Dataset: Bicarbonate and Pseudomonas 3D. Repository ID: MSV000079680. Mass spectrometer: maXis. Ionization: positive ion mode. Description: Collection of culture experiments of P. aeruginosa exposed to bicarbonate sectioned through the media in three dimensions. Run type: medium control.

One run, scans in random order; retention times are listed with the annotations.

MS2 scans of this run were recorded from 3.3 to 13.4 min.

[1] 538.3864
peaks = [(535.3600, 7), (489.0646, 5), (399.3698, 11), (398.4683, 5), (398.3712, 20), (397.4305, 7), (397.3671, 100, "C25H49O3+"), (391.9361, 5), (366.3716, 16, "C24H48NO+"), (361.1870, 5), (309.2812, 5), (289.1649, 5), (286.3593, 6), (265.2715, 6), (264.2682, 15, "C18H34N+"), (216.0689, 5), (209.0945, 5), (150.1258, 5), (142.0251, 8, "C2H9NO4P+"), (137.1287, 7), (135.1179, 8, "C10H15+"), (134.1100, 6), (131.1340, 5), (118.0882, 6), (109.1023, 7, "C8H13+"), (98.9841, 7, "H4O4P+"), (85.0979, 5), (81.0863, 5)]
Lipid: LPE 22:0 (C27H56NO7P, [M+H]+). RT = 8.9 min

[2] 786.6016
peaks = [(786.6035, 6, "precursor"), (784.5811, 6), (783.5795, 5), (712.7549, 4), (694.3851, 4), (645.6176, 5, "C43H81O3+"), (641.5803, 4), (606.5600, 4), (605.5492, 25, "C39H73O4+"), (603.5311, 7, "C39H71O4+"), (601.1079, 4), (594.6143, 5, "C39H80NO2+"), (579.5438, 4), (577.5081, 5), (502.3279, 4, "C26H49NO6P+"), (448.3656, 4), (374.2726, 4), (352.2822, 4, "C21H38NO3+"), (341.3057, 9, "C21H41O3+"), (340.3051, 4), (313.2734, 8, "C19H37O3+"), (264.2646, 5), (247.1714, 4), (185.0758, 9), (184.0733, 100, "C5H15NO4P+"), (164.0089, 4), (155.0093, 5, "C3H8O5P+"), (79.8771, 4)]
[M+H]+ of PC 36:2, C44H84NO8P (rule-based lipid annotation). RT = 13.4 min

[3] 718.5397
peaks = [(579.5317, 15, "C37H71O4+"), (578.5229, 36), (578.4553, 9, "C31H65NO6P+"), (577.5211, 100, "C37H69O4+"), (576.5006, 42, "C36H66NO4+"), (575.5059, 50, "C37H67O4+"), (510.3769, 9), (439.2298, 9), (367.3532, 10), (339.2879, 11, "C21H39O3+"), (337.2571, 9), (313.2803, 9), (306.2888, 10), (282.2842, 16), (264.2946, 10), (252.2752, 9), (243.1757, 9, "C17H23O+"), (239.2371, 19, "C16H31O+"), (184.0765, 30, "C12H10NO+"), (179.1393, 9), (155.1039, 20), (153.1297, 9), (137.1314, 10, "C10H17+"), (133.0856, 9), (125.1313, 11, "C9H17+"), (97.1019, 11, "C7H13+"), (95.0840, 10), (79.0569, 12)]
Composition C39H77NO8P+; not identified further. Class: Glycerophospholipids. RT = 11.0 min

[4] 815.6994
peaks = [(815.6935, 9, "precursor"), (813.5005, 6), (812.5172, 6), (756.5386, 12), (673.6453, 6), (551.5060, 9), (544.2925, 6), (490.3712, 5), (474.3691, 9, "C26H53NO4P+"), (427.2794, 6), (410.9691, 5), (376.3873, 6), (350.2660, 6), (341.3206, 6, "C25H41+"), (339.2872, 11, "C21H39O3+"), (338.2025, 6), (334.1895, 7), (328.0475, 6), (264.2843, 6), (255.2290, 6), (254.1172, 5), (207.9987, 6, "C5H7NO6P+"), (204.0900, 9), (185.0781, 11), (184.0730, 100, "C5H15NO4P+"), (148.0603, 6), (109.1004, 6, "C8H13+"), (99.8992, 6)]
sphingomyelin; SM 42:1;O2; C47H95N2O6P; [M+H]+. RT = 7.9 min

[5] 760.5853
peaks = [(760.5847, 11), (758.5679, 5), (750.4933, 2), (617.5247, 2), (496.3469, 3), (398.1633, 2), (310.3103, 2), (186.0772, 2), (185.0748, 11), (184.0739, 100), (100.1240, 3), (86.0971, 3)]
Fragments are those of a phosphatidylcholine. Mass fits PC 34:1, C42H82NO8P, as [M+H]+. RT = 10.8 min

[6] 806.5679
peaks = [(806.5653, 8, "precursor"), (804.6815, 5), (804.6039, 3), (803.6658, 3), (786.4932, 3), (747.4819, 4), (647.2227, 2), (623.4899, 2), (603.5391, 3), (529.2585, 3), (521.5116, 4), (510.5777, 2), (503.5104, 4), (496.3363, 3), (439.9998, 3), (284.9976, 10), (283.9995, 13), (266.9962, 4), (265.9889, 3), (216.9628, 2), (186.0810, 3), (185.0766, 9), (184.0738, 100, "C5H15NO4P+"), (147.1353, 4), (142.9126, 2), (124.9984, 7, "C2H6O4P+"), (86.0967, 3), (60.0490, 3)]
phosphatidylcholine; PC 38:6; C46H80NO8P; [M+H]+. RT = 9.3 min

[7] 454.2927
peaks = [(407.2852, 10), (400.8162, 10), (381.3158, 10), (357.2831, 10), (329.1747, 12), (317.1964, 10), (314.2772, 20), (313.2735, 100, "C19H37O3+"), (283.2757, 12), (282.2764, 45), (267.1417, 12), (227.1756, 13), (216.0585, 11), (207.0926, 10), (200.1433, 11, "C14H18N+"), (196.0835, 10), (158.1257, 12), (155.0165, 10), (142.9432, 10), (139.1025, 10), (130.1386, 10), (111.1152, 10), (109.1025, 13), (101.0567, 10), (97.1015, 11, "C7H13+"), (85.0999, 9, "C6H13+"), (83.0454, 12), (82.9331, 10)]
LPE 16:0, C21H44NO7P, [M+H]+; lysophosphatidylethanolamine by its class-specific fragments. RT = 6.6 min

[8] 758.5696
peaks = [(758.5667, 19, "precursor"), (632.9640, 9), (617.2787, 10), (607.4651, 10, "C33H68O7P+"), (603.1368, 9), (558.7539, 9), (525.1108, 10), (509.2751, 10), (499.1473, 11), (466.0552, 10), (462.1197, 10), (445.8854, 10), (438.2662, 12), (438.1871, 8), (437.1917, 10), (435.1174, 9), (411.0975, 8), (405.1700, 9), (363.2030, 12), (294.0867, 9, "C14H17NO4P+"), (284.8740, 8), (281.0454, 11), (198.8827, 13), (185.0728, 18), (184.1053, 9), (184.0729, 100, "C5H15NO4P+"), (164.9300, 15), (124.9974, 13)]
PC 34:2, C42H80NO8P, [M+H]+; phosphatidylcholine by its class-specific fragments. RT = 6.4 min
